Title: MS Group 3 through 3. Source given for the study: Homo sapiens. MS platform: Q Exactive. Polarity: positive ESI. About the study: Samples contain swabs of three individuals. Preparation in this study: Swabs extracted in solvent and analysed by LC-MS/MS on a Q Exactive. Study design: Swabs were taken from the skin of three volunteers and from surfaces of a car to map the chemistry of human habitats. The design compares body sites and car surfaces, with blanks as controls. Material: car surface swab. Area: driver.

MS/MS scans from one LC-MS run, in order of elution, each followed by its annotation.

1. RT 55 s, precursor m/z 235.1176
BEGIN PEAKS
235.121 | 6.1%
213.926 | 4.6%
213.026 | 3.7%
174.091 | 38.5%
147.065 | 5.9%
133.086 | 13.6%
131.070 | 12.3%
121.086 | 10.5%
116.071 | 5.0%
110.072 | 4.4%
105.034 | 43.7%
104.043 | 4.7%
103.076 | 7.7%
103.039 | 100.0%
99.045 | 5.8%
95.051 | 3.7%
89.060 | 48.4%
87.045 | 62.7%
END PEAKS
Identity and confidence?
The ion is C10H19O6+.
Fragment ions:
  147.065 C6H11O4+ (C4H8O2 lost)
  131.070 C6H11O3+
  121.086 C5H13O3+
  105.034 C7H5O+
  103.076 C5H11O2+
  103.039 C4H7O3+
  99.045 C5H7O2+
  89.060 C4H9O2+
  87.045 C4H7O2+
Candidates, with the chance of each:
  O=C1COCCOCCOCCOCCO1 as [M+H]+ (in silico): 12%
  O=C(CO)OCCOCCOCCOCCO as [M+H-H2O]+: 5%
  not listed: 83%

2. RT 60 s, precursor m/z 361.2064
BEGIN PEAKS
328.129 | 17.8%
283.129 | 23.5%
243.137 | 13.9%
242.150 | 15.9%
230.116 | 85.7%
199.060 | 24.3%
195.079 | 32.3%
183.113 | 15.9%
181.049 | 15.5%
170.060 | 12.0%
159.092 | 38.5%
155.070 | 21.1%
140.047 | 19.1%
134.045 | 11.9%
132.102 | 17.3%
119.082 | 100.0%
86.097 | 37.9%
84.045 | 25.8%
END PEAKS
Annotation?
Ion C15H29N4O6+, likely [M+H]+ of C15H28N4O6; structure open.
Fragment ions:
  283.129 C13H19N2O5+ (C2H10N2O lost)
  243.137 C14H17N3O+•
  242.150 C11H20N3O3+
  199.060 C9H11O5+
  195.079 C12H9N3+•
  183.113 C9H15N2O2+
  181.049 C9H9O4+
  170.060 C11H8NO+
  159.092 C10H11N2+
  155.070 C8H11O3+
  140.047 C7H8O3+•
  134.045 C4H8NO4+
  132.102 C6H14NO2+
  119.082 C4H11N2O2+
  86.097 C5H12N+
  84.045 C4H6NO+

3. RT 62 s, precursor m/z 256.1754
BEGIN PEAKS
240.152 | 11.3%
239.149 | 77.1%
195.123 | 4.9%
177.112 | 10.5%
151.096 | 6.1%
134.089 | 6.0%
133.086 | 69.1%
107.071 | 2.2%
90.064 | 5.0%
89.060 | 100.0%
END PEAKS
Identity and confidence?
C10H22O6, seen as [M+NH4]+; assigned to pentaethylene glycol, OCCOCCOCCOCCOCCO. Class: Organooxygen compounds.
Fragment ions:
  239.149 C10H23O6+ (NH3 lost)
  195.123 C8H19O5+ (piece *OCCOCCOCCOCCO)
  151.096 C6H15O4+ (piece *OCCOCCOCCO)
  89.060 C4H9O2+ (piece *CCOCCO)
Candidates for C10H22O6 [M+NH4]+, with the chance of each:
  pentaethylene glycol, OCCOCCOCCOCCOCCO: 91%
  not listed: 9%

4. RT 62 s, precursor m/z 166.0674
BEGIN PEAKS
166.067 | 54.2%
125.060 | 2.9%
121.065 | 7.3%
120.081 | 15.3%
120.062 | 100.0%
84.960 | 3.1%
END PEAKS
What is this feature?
The ion is C6H10F2NO2+. This ion alone may not settle the call.
Fragment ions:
  166.067 C6H10F2NO2+ precursor
  120.062 C5H8F2N+ (CH2O2 lost)

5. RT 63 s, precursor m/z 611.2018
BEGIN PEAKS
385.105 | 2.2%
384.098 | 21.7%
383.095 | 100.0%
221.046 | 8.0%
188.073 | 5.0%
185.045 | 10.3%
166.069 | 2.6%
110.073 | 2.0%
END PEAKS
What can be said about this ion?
C32H33F2N2O6S+ fits the precursor and fragments; [M+H]+ of C32H32F2N2O6S. Structure not assigned.
Fragment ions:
  188.073 C5H12F2NO4+

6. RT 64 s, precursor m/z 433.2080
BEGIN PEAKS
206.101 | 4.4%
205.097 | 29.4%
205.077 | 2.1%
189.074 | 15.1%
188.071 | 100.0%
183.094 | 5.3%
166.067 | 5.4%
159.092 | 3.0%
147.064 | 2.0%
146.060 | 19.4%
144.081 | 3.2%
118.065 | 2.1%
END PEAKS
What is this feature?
Ion C21H29N4O6+, likely [M+H]+ of C21H28N4O6; structure open.
Fragment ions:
  205.097 C11H13N2O2+
  188.071 C11H10NO2+
  146.060 C9H8NO+

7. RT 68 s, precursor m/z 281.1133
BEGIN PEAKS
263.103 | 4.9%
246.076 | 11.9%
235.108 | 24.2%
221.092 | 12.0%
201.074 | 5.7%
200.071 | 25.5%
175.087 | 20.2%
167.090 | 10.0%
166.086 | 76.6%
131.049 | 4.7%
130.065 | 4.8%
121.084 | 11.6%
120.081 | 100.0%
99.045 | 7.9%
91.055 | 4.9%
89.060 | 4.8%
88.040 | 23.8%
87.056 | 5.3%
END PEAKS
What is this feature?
Level 2: Asp-Phe | C13H16N2O5 | [M+H]+ | NC(CC(=O)O)C(O)=NC(Cc1ccccc1)C(=O)O. Class: Organic acids and derivatives > Carboxylic acids and derivatives.
Fragment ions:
  263.103 C13H15N2O4+ (H2O lost)
  246.076 C13H12NO4+ (H2O + NH3 lost)
  235.108 C12H15N2O3+ (CH2O2 lost)
  221.092 C11H13N2O3+ (piece *C(N)C(O)=NC(Cc1ccccc1)C(=O)O)
  200.071 C12H10NO2+ (CH7NO3 lost)
  175.087 C10H11N2O+
  166.086 C9H12NO2+
  131.049 C9H7O+
  130.065 C9H8N+
  120.081 C8H10N+ phenylalanine immonium
  91.055 C7H7+ benzyl/tropylium
  88.040 C3H6NO2+

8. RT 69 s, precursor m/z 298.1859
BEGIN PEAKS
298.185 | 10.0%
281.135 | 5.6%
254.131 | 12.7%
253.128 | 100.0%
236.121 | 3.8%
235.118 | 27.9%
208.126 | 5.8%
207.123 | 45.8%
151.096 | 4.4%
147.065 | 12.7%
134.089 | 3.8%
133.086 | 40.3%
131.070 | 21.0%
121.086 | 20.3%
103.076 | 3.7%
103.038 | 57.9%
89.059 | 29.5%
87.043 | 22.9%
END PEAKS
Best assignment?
Ion C12H28NO7+, likely [M+NH4]+ of C12H24O7; structure open. Class: Carboxylic acids and derivatives.
Fragment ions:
  298.185 C12H28NO7+ precursor
  253.128 C10H21O7+ (C2H7N lost)
  235.118 C10H19O6+ (C2H9NO lost)
  207.123 C9H19O5+ (C3H9NO2 lost)
  151.096 C6H15O4+
  147.065 C6H11O4+
  131.070 C6H11O3+
  121.086 C5H13O3+
  89.059 C4H9O2+
  87.043 C4H7O2+
Candidates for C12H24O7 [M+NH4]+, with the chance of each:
  CCOC(=O)COCCOCCOCCOCCO: 48%
  not listed: 52%

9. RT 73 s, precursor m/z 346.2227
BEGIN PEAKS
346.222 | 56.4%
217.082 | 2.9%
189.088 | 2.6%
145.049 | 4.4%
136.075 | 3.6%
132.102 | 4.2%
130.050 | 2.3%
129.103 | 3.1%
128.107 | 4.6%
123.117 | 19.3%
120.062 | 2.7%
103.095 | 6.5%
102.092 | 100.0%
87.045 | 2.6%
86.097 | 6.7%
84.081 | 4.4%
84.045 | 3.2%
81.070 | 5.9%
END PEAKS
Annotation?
Ion C17H32NO6+, likely [M+H]+ of C17H31NO6; structure open.
Fragment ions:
  346.222 C17H32NO6+ precursor
  145.049 C6H9O4+
  132.102 C6H14NO2+
  128.107 C7H14NO+
  123.117 C9H15+
  102.092 C5H12NO+
  86.097 C5H12N+
  84.081 C5H10N+
  81.070 C6H9+
Candidates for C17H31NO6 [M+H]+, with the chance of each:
  CC1(C)CC(OC(=O)CCC(=O)OCCO)CC(C)(C)N1CCO (in silico): 16%
  CC1(C)CC(OCCOC(=O)CCC(=O)O)CC(C)(C)N1CCO (in silico): 5%
  not listed: 79%

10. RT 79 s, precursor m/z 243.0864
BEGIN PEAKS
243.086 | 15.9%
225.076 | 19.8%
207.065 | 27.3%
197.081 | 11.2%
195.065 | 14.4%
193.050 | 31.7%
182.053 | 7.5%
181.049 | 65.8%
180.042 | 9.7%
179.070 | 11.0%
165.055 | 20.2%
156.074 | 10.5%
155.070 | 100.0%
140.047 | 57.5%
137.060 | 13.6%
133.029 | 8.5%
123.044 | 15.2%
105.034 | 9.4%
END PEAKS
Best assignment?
Ion C11H15O6+, likely [M+H]+ of C11H14O6; structure open. Class: Organooxygen compounds.
Fragment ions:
  243.086 C11H15O6+ precursor
  225.076 C11H13O5+ (H2O lost)
  207.065 C11H11O4+ (2 H2O lost)
  197.081 C10H13O4+ (CH2O2 lost)
  195.065 C10H11O4+ (CH4O2 lost)
  193.050 C10H9O4+ (CH6O2 lost)
  181.049 C9H9O4+ (C2H6O2 lost)
  179.070 C10H11O3+ (CH2O2 + H2O lost)
  165.055 C9H9O3+ (C2H6O3 lost)
  155.070 C8H11O3+ (C3H4O3 lost)
  140.047 C7H8O3+•
  137.060 C8H9O2+
  133.029 C8H5O2+
  123.044 C7H7O2+
  105.034 C7H5O+
Candidates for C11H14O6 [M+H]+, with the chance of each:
  2,3-dihydroxy-1-(4-hydroxy-3,5-dimethoxyphenyl)propan-1-one, COc1cc(C(=O)C(O)CO)cc(OC)c1O: 48%
  methyl 2-hydroxy-2-(4-hydroxy-3,5-dimethoxyphenyl)acetate, COC(=O)C(O)c1cc(OC)c(O)c(OC)c1: 4%
  not listed: 48%

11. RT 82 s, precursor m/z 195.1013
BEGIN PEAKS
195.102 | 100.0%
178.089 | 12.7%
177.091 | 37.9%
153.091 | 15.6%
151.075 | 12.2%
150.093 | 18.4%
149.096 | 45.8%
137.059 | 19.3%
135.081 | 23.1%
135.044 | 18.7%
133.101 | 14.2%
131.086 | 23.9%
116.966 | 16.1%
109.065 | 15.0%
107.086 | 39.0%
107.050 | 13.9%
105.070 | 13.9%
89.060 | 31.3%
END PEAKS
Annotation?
The ion is best explained as C11H15O3+.
Fragment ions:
  195.102 C11H15O3+ precursor
  177.091 C11H13O2+ (H2O lost)
  153.091 C9H13O2+ (C2H2O lost)
  151.075 C9H11O2+ (C2H4O lost)
  149.096 C10H13O+ (CH2O2 lost)
  137.059 C8H9O2+ (C3H6O lost)
  135.081 C9H11O+ (C2H4O2 lost)
  135.044 C8H7O2+ (C3H8O lost)
  131.086 C10H11+ (CH2O2 + H2O lost)
  109.065 C7H9O+ (C4H6O2 lost)
  107.086 C8H11+ (C3H4O3 lost)
  107.050 C7H7O+ (C4H8O2 lost)
  105.070 C8H9+ (C3H6O3 lost)

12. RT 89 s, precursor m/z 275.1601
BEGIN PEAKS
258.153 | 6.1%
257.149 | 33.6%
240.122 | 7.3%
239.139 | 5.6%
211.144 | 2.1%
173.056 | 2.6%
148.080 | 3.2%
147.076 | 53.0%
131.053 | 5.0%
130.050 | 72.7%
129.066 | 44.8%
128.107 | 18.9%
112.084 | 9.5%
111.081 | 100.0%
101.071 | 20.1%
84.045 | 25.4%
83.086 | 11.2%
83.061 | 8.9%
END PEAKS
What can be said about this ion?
Ion C12H23N2O5+, likely [M+H]+ of C12H22N2O5; structure open. Class: Carboxylic acids and derivatives.
Fragment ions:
  257.149 C12H21N2O4+ (H2O lost)
  240.122 C12H18NO4+ (H2O + NH3 lost)
  239.139 C12H19N2O3+ (2 H2O lost)
  147.076 C5H11N2O3+
  130.050 C5H8NO3+
  129.066 C5H9N2O2+
  128.107 C7H14NO+
  111.081 C7H11O+
  101.071 C4H9N2O+
  84.045 C4H6NO+
  83.086 C6H11+
  83.061 C4H7N2+
Candidates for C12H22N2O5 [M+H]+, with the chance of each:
  N(2)-(3-hydroxy-3-methylhexanoyl)-glutamine, CCCC(C)(O)CC(=O)NC(CCC(N)=O)C(=O)O: 30%
  5-amino-2-(3-hydroxyheptanoylamino)-5-oxopentanoic acid, CCCCC(O)CC(=O)NC(CCC(N)=O)C(=O)O (in silico): 3%
  not listed: 67%
